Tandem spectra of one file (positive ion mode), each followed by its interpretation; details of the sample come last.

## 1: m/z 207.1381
85.029 <609> C4H5O2+; 91.054 <229> C7H7+; 95.085 <406> C7H11+; 105.070 <279> C8H9+; 107.085 <192> C8H11+; 109.101 <150> C8H13+ (C5H6O2 lost); 119.049 <311> C8H7O+ (C5H12O lost); 119.086 <315> C9H11+ (C4H8O2 lost); 121.102 <178>; 123.080 <388> C8H11O+ (C5H8O lost); 123.117 <640> C9H15+ (C4H4O2 lost); 131.086 <97> C10H11+ (C3H8O2 lost); 133.101 <106>; 145.101 <144> C11H13+ (C2H6O2 lost); 147.044 <250>; 147.081 <144> C10H11O+ (C3H8O lost); 147.117 <544> C11H15+ (C2H4O2 lost); 149.096 <379> C10H13O+ (C3H6O lost); 151.075 <92> C9H11O2+ (C4H8 lost); 156.093 <116> C12H12+•; 161.133 <180> C12H17+ (CH2O2 lost); 163.039 <227>; 163.111 <115> C11H15O+ (C2H4O lost); 165.127 <99> C11H17O+ (C2H2O lost); 174.104 <121> C12H14O+•; 175.039 <357>; 189.127 <518> C13H17O+ (H2O lost); 207.138 <1000> C13H19O2+ precursor
Interpretation: Ion formula C13H19O2+; adduct and structure open. Retention time: 144 s.

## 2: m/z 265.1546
72.081 <87> C4H10N+ (*CCCCN); 89.107 <48> C4H13N2+ (*NCCCCN); 145.028 <180> C9H5O2+; 177.055 <1000> C10H9O3+ feruloyl acylium; 207.065 <38>; 248.128 <73> C14H18NO3+ (NH3 lost); 265.154 <149> C14H21N2O3+ precursor
Interpretation: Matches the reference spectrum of Feruloylputrescine. Formula C14H20N2O3, ion [M+H]+, structure COc1cc(C=CC(=O)NCCCCN)ccc1O. No standard was run, so an isomer is possible. Retention time: 119 s.

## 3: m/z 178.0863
58.066 <166> C3H8N+; 70.899 <35>; 91.054 <127> C7H7+ (C3H5NO2 lost); 93.099 <39>; 117.057 <57>; 119.049 <421> C8H7O+ (C2H5NO lost); 119.931 <39>; 131.045 <48>; 132.080 <200> C9H10N+ (CH2O2 lost); 134.096 <106> C9H12N+ (CO2 lost); 136.075 <50> C8H10NO+ (C2H2O lost); 147.044 <72> C9H7O2+ (CH5N lost); 160.076 <821> C10H10NO+ (H2O lost); 172.943 <62>; 178.086 <1000> C10H12NO2+ precursor
Interpretation: Ion formula C10H12NO2+; adduct and structure open. Retention time: 103 s.

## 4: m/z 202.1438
67.055 <211> C5H7+; 72.045 <68> C3H6NO+; 79.054 <130> C6H7+; 84.044 <77> C4H6NO+; 93.070 <106> C7H9+; 100.112 <82> C6H14N+; 107.086 <83> C8H11+ (C2H9NO3 lost); 109.101 <549> C8H13+ (C2H7NO3 lost); 121.011 <83>; 121.101 <105>; 125.096 <143> C8H13O+ (C2H7NO2 lost); 133.976 <64>; 135.080 <76> C9H11O+ (CH9NO2 lost); 138.127 <94> C9H16N+ (CH2O2 + H2O lost); 139.112 <63> C9H15O+ (CH5NO2 lost); 142.159 <342>; 152.107 <219> C9H14NO+ (CH6O2 lost); 153.091 <143> C9H13O2+ (CH7NO lost); 156.138 <87> C9H18NO+ (CH2O2 lost); 166.123 <384> C10H16NO+ (2 H2O lost); 170.118 <392> C9H16NO2+ (CH4O lost); 174.055 <168>; 184.133 <1000> C10H18NO2+ (H2O lost); 202.146 <367> C10H20NO3+ precursor
Interpretation: Ion formula C10H20NO3+; adduct and structure open. Retention time: 133 s.

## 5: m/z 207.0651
105.033 <265> C7H5O+; 135.044 <51> C8H7O2+ (C3H4O2 lost); 145.029 <56> C9H5O2+ (C2H6O2 lost); 163.039 <533> C9H7O3+ (C2H4O lost); 189.112 <43>; 207.065 <1000> C11H11O4+ precursor
Interpretation: Ion formula C11H11O4+; adduct and structure open. Retention time: 112 s.

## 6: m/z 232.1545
109.101 <63> C8H13+; 133.101 <62>; 137.096 <24>; 151.112 <22>; 154.123 <356> C9H16NO+ (C2H6O3 lost); 168.138 <29>; 172.133 <1000> C9H18NO2+ (C2H4O2 lost); 173.117 <24>; 196.133 <86> C11H18NO2+ (2 H2O lost); 232.154 <272> C11H22NO4+ precursor
Interpretation: Ion formula C11H22NO4+; adduct and structure open. Retention time: 135 s.

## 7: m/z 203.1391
55.055 <124> C4H7+; 55.917 <52>; 56.050 <54> C3H6N+; 57.034 <53> C3H5O+; 61.040 <409>; 68.050 <71> C4H6N+; 79.055 <124> C6H7+; 81.070 <75> C6H9+; 83.049 <120> C5H7O+; 83.086 <57> C6H11+; 85.040 <629> C3H5N2O+; 89.035 <585> C2H5N2O2+; 97.101 <82> C7H13+; 107.085 <165> C8H11+ (CH8N2O3 lost); 112.112 <95> C7H14N+ (C2H5NO3 lost); 114.128 <160> C7H16N+ (C2H3NO3 lost); 124.112 <67> C8H14N+ (CH5NO3 lost); 125.096 <540> C8H13O+ (CH6N2O2 lost); 142.123 <1000> C8H16NO+ (CH3NO2 lost); 168.102 <78> C9H14NO2+ (H2O + NH3 lost); 185.130 <175>; 203.139 <564> C9H19N2O3+ precursor
Interpretation: C9H19N2O3+; most likely C9H18N2O3 as [M+H]+. No structure assigned. Retention time: 124 s.

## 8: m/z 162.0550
50.068 <13>; 89.039 <71> C7H5+ (C2H3NO2 lost); 107.049 <36> C7H7O+ (C2HNO lost); 116.050 <26> C8H6N+ (CH2O2 lost); 117.034 <88> C8H5O+ (CH3NO lost); 119.069 <39>; 134.060 <93> C8H8NO+ (CO lost); 135.044 <257> C8H7O2+ (HCN lost); 144.044 <33> C9H6NO+ (H2O lost); 145.028 <176> C9H5O2+ (NH3 lost); 162.055 <1000> C9H8NO2+ precursor
Interpretation: Ion formula C9H8NO2+; adduct and structure open. Retention time: 124 s.

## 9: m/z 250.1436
76.939 <33>; 86.879 <32>; 95.013 <31>; 147.044 <111> C9H7O2+; 191.070 <1000> C11H11O3+ (C3H9N lost); 207.889 <40>; 250.143 <135> C14H20NO3+ precursor
Interpretation: Ion formula C14H20NO3+; adduct and structure open. Retention time: 105 s.

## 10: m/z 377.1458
57.034 <87> C3H5O+; 69.034 <130> C4H5O+; 71.013 <27> C3H3O2+; 71.049 <57> C4H7O+; 73.029 <22> C3H5O2+; 75.044 <38> C3H7O2+; 81.034 <47> C5H5O+; 99.044 <86> C5H7O2+; 172.087 <72> C10H10N3+; 200.082 <30> C11H10N3O+; 216.076 <61> C11H10N3O2+; 243.088 <997> C12H11N4O2+ (*n1c2nc(=O)[nH]c(=O)c-2nc2cc(C)c(C)cc21); 359.135 <57> C17H19N4O5+ (H2O lost); 377.146 <1000> C17H21N4O6+ precursor
Interpretation: [M+H]+, C17H20N4O6, Cc1cc2nc3c(=O)[nH]c(=O)nc-3n(CC(O)C(O)C(O)CO)c2cc1C, Riboflavin [level 2]. Retention time: 150 s.

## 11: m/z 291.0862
95.049 <22> C6H7O+; 119.049 <22> C8H7O+; 123.044 <598> C7H7O2+; 139.039 <1000> C7H7O3+; 147.044 <227> C9H7O2+; 151.039 <39> C8H7O3+; 161.060 <55> C10H9O2+; 165.055 <225> C9H9O3+; 179.070 <35> C10H11O3+; 207.065 <110> C11H11O4+ (C4H4O2 lost); 230.166 <26>; 245.176 <104>; 291.088 <65> C15H15O6+ precursor
Interpretation: C15H14O6, seen as [M+H]+. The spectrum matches epicatechin, Oc1cc(O)c2c(c1)OC(c1ccc(O)c(O)c1)C(O)C2 (MSI level 2). Could also be 3`,4,4`,5,7-Pentahydroxyflavan (Oc1cc(O)c2c(c1)OC(c1ccc(O)c(O)c1)CC2O). Retention time: 112 s.

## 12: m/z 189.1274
69.034 <23> C4H5O+; 84.081 <29>; 91.054 <25> C7H7+ (C6H10O lost); 105.070 <48> C8H9+ (C5H8O lost); 107.085 <18>; 117.070 <22> C9H9+ (C4H8O lost); 119.086 <91> C9H11+ (C4H6O lost); 129.070 <17>; 131.086 <27> C10H11+ (C3H6O lost); 133.065 <12>; 133.101 <46>; 143.085 <30> C11H11+ (C2H6O lost); 145.101 <125> C11H13+ (C2H4O lost); 147.081 <72> C10H11O+ (C3H6 lost); 147.117 <157> C11H15+ (C2H2O lost); 156.093 <168> C12H12+•; 159.117 <92> C12H15+ (CH2O lost); 161.096 <38> C11H13O+ (C2H4 lost); 162.054 <15>; 171.117 <526> C13H15+ (H2O lost); 174.104 <69> C12H14O+•; 178.127 <11>; 189.127 <1000> C13H17O+ precursor
Interpretation: Ion formula C13H17O+; adduct and structure open. Possibly formed in the source. Retention time: 145 s.

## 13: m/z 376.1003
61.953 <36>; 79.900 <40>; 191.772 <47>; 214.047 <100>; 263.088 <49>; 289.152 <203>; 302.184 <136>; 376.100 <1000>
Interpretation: No confident match or formula. Retention time: 114 s.

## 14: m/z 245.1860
71.086 <48> C5H11+; 84.081 <1000> C5H10N+; 85.029 <61> C4H5O2+; 86.097 <151> C5H12N+; 99.081 <38>; 129.102 <37>; 130.086 <134> C6H12NO2+; 147.113 <68> C6H15N2O2+ (C6H10O lost); 165.074 <52>; 182.154 <356> C11H20NO+ (CH5NO2 lost); 199.028 <56>; 199.181 <36>; 245.186 <171> C12H25N2O3+ precursor
Interpretation: C12H25N2O3+; most likely C12H24N2O3 as [M+H]+. No structure assigned. Likely class: Carboxylic acids and derivatives. Retention time: 124 s.
Candidates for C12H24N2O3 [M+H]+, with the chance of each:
2-amino-6-(hexanoylamino)hexanoic acid, CCCCCC(=O)NCCCCC(N)C(=O)O (19%)
6-amino-2-(hexanoylamino)hexanoic acid, CCCCCC(=O)NC(CCCCN)C(=O)O (14%)
something else (67%)

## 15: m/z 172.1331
56.050 <304> C3H6N+; 67.055 <124> C5H7+; 69.070 <132> C5H9+; 70.065 <109> C4H8N+; 83.086 <72> C6H11+ (C3H7NO2 lost); 95.086 <222> C7H11+ (C2H7NO2 lost); 107.950 <68>; 109.101 <433> C8H13+ (CH5NO2 lost); 112.112 <652> C7H14N+ (C2H4O2 lost); 119.086 <98> C9H11+ (2 H2O + NH3 lost); 125.961 <93>; 126.091 <73> C7H12NO+ (C2H6O lost); 126.128 <262> C8H16N+ (CH2O2 lost); 130.122 <86> C7H16NO+ (C2H2O lost); 130.967 <104>; 148.977 <445>; 154.123 <1000> C9H16NO+ (H2O lost); 160.856 <61>; 172.134 <582> C9H18NO2+ precursor
Interpretation: Ion formula C9H18NO2+; adduct and structure open. Retention time: 120 s.

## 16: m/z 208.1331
58.066 <23>; 93.057 <38>; 106.065 <39>; 147.044 <41>; 149.059 <172> C9H9O2+ (C3H9N lost); 162.055 <374>; 162.128 <149> C11H16N+ (CH2O2 lost); 164.042 <59>; 172.112 <41> C12H14N+ (2 H2O lost); 190.051 <27>; 190.123 <1000> C12H16NO+ (H2O lost); 208.133 <947> C12H18NO2+ precursor
Interpretation: Ion formula C12H18NO2+; adduct and structure open. Retention time: 107 s.

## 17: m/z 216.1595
56.050 <35>; 57.034 <45> C3H5O+; 70.065 <72> C4H8N+; 81.070 <66> C6H9+; 82.065 <36>; 84.045 <62> C4H6NO+; 85.065 <61> C5H9O+; 93.070 <49> C7H9+; 95.086 <79> C7H11+; 98.060 <33>; 102.055 <1000> C4H8NO2+; 107.086 <31>; 121.101 <48>; 125.096 <44> C8H13O+ (C3H9NO2 lost); 135.117 <77> C10H15+ (CH7NO3 lost); 140.107 <71> C8H14NO+ (C3H8O2 lost); 152.143 <54> C10H18N+ (CH2O2 + H2O lost); 153.127 <81> C10H17O+ (CH5NO2 lost); 154.123 <75> C9H16NO+ (C2H6O2 lost); 156.138 <42> C9H18NO+ (C2H4O2 lost); 157.026 <39>; 162.127 <46> C11H16N+ (3 H2O lost); 163.112 <38>; 172.133 <298> C9H18NO2+ (C2H4O lost); 180.138 <292> C11H18NO+ (2 H2O lost); 187.133 <28>; 198.149 <609> C11H20NO2+ (H2O lost); 216.159 <390> C11H22NO3+ precursor
Interpretation: C11H22NO3+; most likely C11H21NO3 as [M+H]+. No structure assigned. Retention time: 141 s.

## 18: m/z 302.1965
60.081 <86> C3H10N+; 72.081 <33>; 81.033 <26>; 81.070 <375> C6H9+; 84.081 <46> C5H10N+; 85.029 <139> C4H5O2+; 85.065 <84> C5H9O+; 99.080 <1000> C6H11O+; 100.076 <56> C5H10NO+; 101.079 <35>; 141.091 <78> C8H13O2+; 144.102 <66> C7H14NO2+; 145.050 <68> C6H9O4+; 159.102 <51> C8H15O3+; 165.834 <31>; 197.173 <59>; 243.123 <125> C12H19O5+ (C3H9N lost); 248.163 <28>; 266.175 <47> C15H24NO3+ (2 H2O lost); 302.195 <837> C15H28NO5+ precursor
Interpretation: Ion formula C15H28NO5+; adduct and structure open. Retention time: 145 s.

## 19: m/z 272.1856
58.066 <1000> C3H8N+; 70.066 <73> C4H8N+; 71.075 <42>; 79.011 <48>; 81.070 <102> C6H9+; 84.081 <108> C5H10N+; 115.039 <77> C5H7O3+; 121.065 <106> C8H9O+; 123.117 <291> C9H15+; 137.918 <58>; 140.143 <99> C9H18N+; 150.827 <51>; 158.045 <218> C6H8NO4+; 175.120 <80>; 254.177 <79>; 257.781 <66>; 272.186 <803> C14H26NO4+ precursor
Interpretation: C14H26NO4+; most likely C14H25NO4 as [M+H]+. No structure assigned. Retention time: 133 s.
Candidates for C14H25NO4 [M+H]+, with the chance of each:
COC(=O)CCC(=O)OC1CC(C)(C)NC(C)(C)C1 (25%)
CC1(C)CC(OC(=O)CCCC(=O)O)CC(C)(C)N1 (23%)
CC(CC(=O)OC1CC(C)(C)NC(C)(C)C1)C(=O)O (4%)
something else (48%)

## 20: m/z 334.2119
70.066 <50> C4H8N+; 72.081 <338> C4H10N+; 89.073 <55>; 100.076 <515> C5H10NO+; 117.102 <95> C5H13N2O+; 118.087 <52> C5H12NO2+; 147.044 <1000> C9H7O2+; 162.055 <77> C9H8NO2+; 171.149 <190> C9H19N2O+; 188.176 <450> C9H22N3O+; 195.790 <58>; 204.102 <270> C12H14NO2+; 275.149 <74>; 334.211 <570> C18H28N3O3+ precursor
Interpretation: C18H28N3O3+; most likely C18H27N3O3 as [M+H]+. No structure assigned. Retention time: 129 s.
Candidates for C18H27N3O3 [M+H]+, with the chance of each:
CC(=O)NCCCNCCCCNC(=O)C=Cc1ccc(O)cc1 (in silico) (19%)
something else (81%)

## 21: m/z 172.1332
55.055 <32>; 56.050 <379> C3H6N+; 58.066 <43> C3H8N+; 67.055 <165> C5H7+; 69.070 <189> C5H9+; 70.065 <35>; 72.045 <24>; 81.070 <32>; 91.054 <67> C7H7+ (C2H11NO2 lost); 93.070 <66> C7H9+ (C2H9NO2 lost); 95.086 <205> C7H11+ (C2H7NO2 lost); 97.101 <38>; 109.101 <426> C8H13+ (CH5NO2 lost); 111.080 <35>; 111.117 <57> C8H15+ (CH3NO2 lost); 112.112 <22>; 119.086 <98> C9H11+ (2 H2O + NH3 lost); 126.128 <31>; 130.966 <25>; 136.112 <67> C9H14N+ (2 H2O lost); 137.096 <119> C9H13O+ (H2O + NH3 lost); 140.107 <84> C8H14NO+ (CH4O lost); 148.977 <61>; 154.123 <1000> C9H16NO+ (H2O lost); 172.133 <380> C9H18NO2+ precursor
Interpretation: Ion formula C9H18NO2+; adduct and structure open. Co-elutes with scan 17, which gives this ion as a fragment: possibly formed in the source. Retention time: 143 s.

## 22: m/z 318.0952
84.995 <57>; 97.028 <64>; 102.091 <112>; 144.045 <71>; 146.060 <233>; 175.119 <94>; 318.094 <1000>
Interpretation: Not annotated. Retention time: 128 s.

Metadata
Source given for the study: environmental samples
Acquired on: Q Exactive
Study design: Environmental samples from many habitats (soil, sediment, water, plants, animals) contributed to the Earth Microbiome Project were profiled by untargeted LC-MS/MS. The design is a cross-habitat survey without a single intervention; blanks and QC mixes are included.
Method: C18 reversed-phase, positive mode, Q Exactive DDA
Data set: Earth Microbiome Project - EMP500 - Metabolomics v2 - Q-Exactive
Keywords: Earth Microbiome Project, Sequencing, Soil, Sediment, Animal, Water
